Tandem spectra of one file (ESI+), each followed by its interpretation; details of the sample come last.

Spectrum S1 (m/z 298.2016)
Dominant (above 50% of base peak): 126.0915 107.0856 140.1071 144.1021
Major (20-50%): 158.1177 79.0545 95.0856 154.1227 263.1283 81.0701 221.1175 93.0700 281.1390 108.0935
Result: Ion formula C16H28NO4+; adduct and structure open. Estimated probability 1.00. Observed at 397 s.
Peak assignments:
  79.0545 = C6H7+
  81.0701 = C6H9+
  93.0700 = C7H9+
  95.0856 = C7H11+
  107.0856 = C8H11+
  126.0915 = C7H12NO+
  140.1071 = C8H14NO+
  144.1021 = C7H14NO2+
  154.1227 = C9H16NO+
  158.1177 = C8H16NO2+
  221.1175 = C13H17O3+ (loss of C3H11NO)

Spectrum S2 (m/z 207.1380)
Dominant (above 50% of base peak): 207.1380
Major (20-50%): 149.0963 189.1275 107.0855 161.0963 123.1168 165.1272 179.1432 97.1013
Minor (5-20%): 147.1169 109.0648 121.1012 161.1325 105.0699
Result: Ion formula C13H19O2+; adduct and structure open. Estimated probability 1.00. Observed at 395 s.
Peak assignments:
  97.1013 = C7H13+
  105.0699 = C8H9+
  107.0855 = C8H11+
  109.0648 = C7H9O+ (loss of C6H10O)
  121.1012 = C9H13+ (loss of C4H6O2)
  123.1168 = C9H15+ (loss of C4H4O2)
  147.1169 = C11H15+ (loss of C2H4O2)
  149.0963 = C10H13O+ (loss of C3H6O)
  161.0963 = C11H13O+ (loss of C2H6O)
  161.1325 = C12H17+ (loss of CH2O2)
  165.1272 = C11H17O+ (loss of C2H2O)
  179.1432 = C12H19O+ (loss of CO)
  189.1275 = C13H17O+ (loss of H2O)
  207.1380 = C13H19O2+ (precursor)

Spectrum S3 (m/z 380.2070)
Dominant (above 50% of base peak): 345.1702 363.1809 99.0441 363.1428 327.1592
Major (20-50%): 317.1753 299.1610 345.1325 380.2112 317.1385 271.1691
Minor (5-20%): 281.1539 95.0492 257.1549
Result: Likely formula C20H26O6 ([M+NH4]+, ion C20H30NO6+). Estimated probability 0.95. Observed at 391 s.
Peak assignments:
  95.0492 = C6H7O+
  99.0441 = C5H7O2+
  271.1691 = C18H23O2+
  281.1539 = C19H21O2+ (loss of CH9NO4)
  317.1385 = C18H21O5+ (loss of C2H9NO)
  317.1753 = C19H25O4+ (loss of CH5NO2)
  327.1592 = C20H23O4+ (loss of 2 H2O + NH3)
  345.1702 = C20H25O5+ (loss of H2O + NH3)
  363.1809 = C20H27O6+ (loss of NH3)
  380.2112 = C20H30NO6+ (precursor)

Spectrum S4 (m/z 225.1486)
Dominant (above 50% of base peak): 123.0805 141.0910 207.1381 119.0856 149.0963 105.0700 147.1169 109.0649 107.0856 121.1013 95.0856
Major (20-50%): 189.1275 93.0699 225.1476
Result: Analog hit: 7-methylidene-10-oxo-4-propan-2-ylundec-5-enoic acid | C=C(C=CC(CCC(=O)O)C(C)C)CCC(C)=O | [M+H]+ | delta -28.0313 | -C2H4. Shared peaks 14, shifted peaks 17. Likely C13H20O3, observed as [M+H]+. The formula is firmer than the structure. Observed at 389 s.
Peak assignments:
  93.0699 = C7H9+
  95.0856 = C7H11+
  105.0700 = C8H9+
  107.0856 = C8H11+
  109.0649 = C7H9O+
  119.0856 = C9H11+
  121.1013 = C9H13+
  123.0805 = C8H11O+
  141.0910 = C8H13O2+ (loss of C5H8O)
  147.1169 = C11H15+ (loss of C2H6O3)
  149.0963 = C10H13O+ (loss of C3H8O2)
  189.1275 = C13H17O+ (loss of 2 H2O)
  207.1381 = C13H19O2+ (loss of H2O)
  225.1476 = C13H21O3+ (precursor)

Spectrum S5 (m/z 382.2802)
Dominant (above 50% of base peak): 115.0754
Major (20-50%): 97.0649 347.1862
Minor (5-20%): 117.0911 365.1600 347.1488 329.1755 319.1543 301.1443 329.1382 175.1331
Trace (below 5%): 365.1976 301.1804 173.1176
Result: Likely formula C18H36O7 ([M+NH4]+, ion C18H40NO7+). Estimated probability 0.97. Observed at 395 s.
Peak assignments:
  97.0649 = C6H9O+
  115.0754 = C6H11O2+
  117.0911 = C6H13O2+
  175.1331 = C9H19O3+

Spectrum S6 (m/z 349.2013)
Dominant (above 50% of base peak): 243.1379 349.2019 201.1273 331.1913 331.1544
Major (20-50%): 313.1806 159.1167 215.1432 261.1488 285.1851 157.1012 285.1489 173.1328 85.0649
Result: Ion formula C20H29O5+; adduct and structure open. Estimated probability 1.00. Observed at 395 s.
Peak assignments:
  85.0649 = C5H9O+
  157.1012 = C12H13+
  159.1167 = C12H15+
  173.1328 = C13H17+
  201.1273 = C14H17O+
  215.1432 = C15H19O+
  243.1379 = C16H19O2+
  261.1488 = C16H21O3+ (loss of C4H8O2)
  285.1489 = C18H21O3+ (loss of C2H8O2)
  285.1851 = C19H25O2+ (loss of CH2O2 + H2O)
  313.1806 = C20H25O3+ (loss of 2 H2O)
  331.1913 = C20H27O4+ (loss of H2O)
  349.2019 = C20H29O5+ (precursor)

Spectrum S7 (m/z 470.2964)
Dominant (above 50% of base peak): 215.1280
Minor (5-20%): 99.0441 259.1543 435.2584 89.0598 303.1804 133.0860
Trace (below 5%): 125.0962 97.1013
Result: Likely formula C21H40O10 ([M+NH4]+, ion C21H44NO10+). Estimated probability 0.96. Observed at 392 s.
Structure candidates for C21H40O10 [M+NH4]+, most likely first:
  O=C(O)CCCCCCCC(=O)OCCOCCOCCOCCOCCOCCO (in silico), p=0.21
  something else, p=0.79
Peak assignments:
  89.0598 = C4H9O2+
  97.1013 = C7H13+
  99.0441 = C5H7O2+
  125.0962 = C8H13O+
  133.0860 = C6H13O3+
  215.1280 = C11H19O4+
  435.2584 = C21H39O9+ (loss of H2O + NH3)

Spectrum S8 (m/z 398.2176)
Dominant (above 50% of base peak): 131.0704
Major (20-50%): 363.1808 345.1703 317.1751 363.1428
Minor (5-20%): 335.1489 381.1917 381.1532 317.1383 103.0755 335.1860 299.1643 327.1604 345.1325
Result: Likely formula C20H28O7 ([M+NH4]+, ion C20H32NO7+). Estimated probability 0.98. Observed at 392 s.
Peak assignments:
  103.0755 = C5H11O2+
  131.0704 = C6H11O3+
  299.1643 = C19H23O3+ (loss of CH9NO4)
  317.1383 = C18H21O5+ (loss of C2H11NO2)
  317.1751 = C19H25O4+ (loss of CH7NO3)
  335.1489 = C18H23O6+ (loss of C2H9NO)
  335.1860 = C19H27O5+ (loss of CH5NO2)
  345.1703 = C20H25O5+ (loss of 2 H2O + NH3)
  363.1808 = C20H27O6+ (loss of H2O + NH3)
  381.1917 = C20H29O7+ (loss of NH3)

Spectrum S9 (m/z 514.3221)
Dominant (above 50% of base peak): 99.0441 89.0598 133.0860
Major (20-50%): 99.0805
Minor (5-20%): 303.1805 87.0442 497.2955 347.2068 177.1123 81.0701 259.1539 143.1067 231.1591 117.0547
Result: Likely formula C23H44O11 ([M+NH4]+, ion C23H48NO11+). Estimated probability 0.96. Observed at 393 s.
Peak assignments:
  81.0701 = C6H9+
  87.0442 = C4H7O2+
  89.0598 = C4H9O2+
  99.0441 = C5H7O2+
  99.0805 = C6H11O+
  117.0547 = C5H9O3+
  133.0860 = C6H13O3+
  143.1067 = C8H15O2+
  177.1123 = C8H17O4+
  231.1591 = C12H23O4+
  259.1539 = C13H23O5+
  497.2955 = C23H45O11+ (loss of NH3)

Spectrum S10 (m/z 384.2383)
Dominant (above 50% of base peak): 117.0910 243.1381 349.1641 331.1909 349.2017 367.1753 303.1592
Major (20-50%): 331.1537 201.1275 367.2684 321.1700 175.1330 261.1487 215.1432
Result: Likely formula C20H30O6 ([M+NH4]+, ion C20H34NO6+). Estimated probability 0.91. Observed at 395 s.
Peak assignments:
  117.0910 = C6H13O2+
  175.1330 = C9H19O3+
  201.1275 = C14H17O+
  303.1592 = C18H23O4+ (loss of C2H11NO2)
  321.1700 = C18H25O5+ (loss of C2H9NO)
  331.1909 = C20H27O4+ (loss of 2 H2O + NH3)
  349.2017 = C20H29O5+ (loss of H2O + NH3)

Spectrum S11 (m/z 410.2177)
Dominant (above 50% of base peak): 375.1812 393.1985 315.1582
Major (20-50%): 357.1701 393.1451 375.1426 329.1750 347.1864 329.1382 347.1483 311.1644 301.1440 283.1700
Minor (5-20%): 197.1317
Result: Likely formula C21H28O7 ([M+NH4]+, ion C21H32NO7+). Estimated probability 0.94. Observed at 398 s.
Peak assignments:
  197.1317 = C15H17+
  283.1700 = C19H23O2+
  301.1440 = C18H21O4+
  311.1644 = C20H23O3+ (loss of CH9NO4)
  329.1382 = C19H21O5+ (loss of C2H11NO2)
  329.1750 = C20H25O4+ (loss of CH7NO3)
  347.1483 = C19H23O6+ (loss of C2H9NO)
  347.1864 = C20H27O5+ (loss of CH5NO2)
  357.1701 = C21H25O5+ (loss of 2 H2O + NH3)
  375.1812 = C21H27O6+ (loss of H2O + NH3)

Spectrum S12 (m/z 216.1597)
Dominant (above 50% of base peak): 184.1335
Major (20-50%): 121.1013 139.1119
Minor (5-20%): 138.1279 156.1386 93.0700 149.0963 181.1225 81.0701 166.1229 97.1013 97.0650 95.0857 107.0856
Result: Ion formula C11H22NO3+; adduct and structure open. Estimated probability 1.00. Observed at 397 s.
Peak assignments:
  81.0701 = C6H9+
  93.0700 = C7H9+
  95.0857 = C7H11+
  97.0650 = C6H9O+
  97.1013 = C7H13+
  107.0856 = C8H11+
  121.1013 = C9H13+ (loss of C2H9NO3)
  138.1279 = C9H16N+ (loss of C2H6O3)
  139.1119 = C9H15O+ (loss of C2H7NO2)
  149.0963 = C10H13O+ (loss of CH9NO2)
  156.1386 = C9H18NO+ (loss of C2H4O2)
  166.1229 = C10H16NO+ (loss of CH6O2)
  181.1225 = C11H17O2+ (loss of H2O + NH3)
  184.1335 = C10H18NO2+ (loss of CH4O)

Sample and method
Source given for the study: environmental samples
MS platform: Q Exactive
Study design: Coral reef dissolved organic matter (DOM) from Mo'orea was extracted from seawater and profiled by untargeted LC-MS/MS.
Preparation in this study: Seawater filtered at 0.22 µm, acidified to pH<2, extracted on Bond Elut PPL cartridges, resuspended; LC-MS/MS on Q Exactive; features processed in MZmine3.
Material: seawater DOM (PPL extract)
Setting: coral reef, Mo'orea
Method: Q Exactive LC-MS/MS, PPL extract
Dataset: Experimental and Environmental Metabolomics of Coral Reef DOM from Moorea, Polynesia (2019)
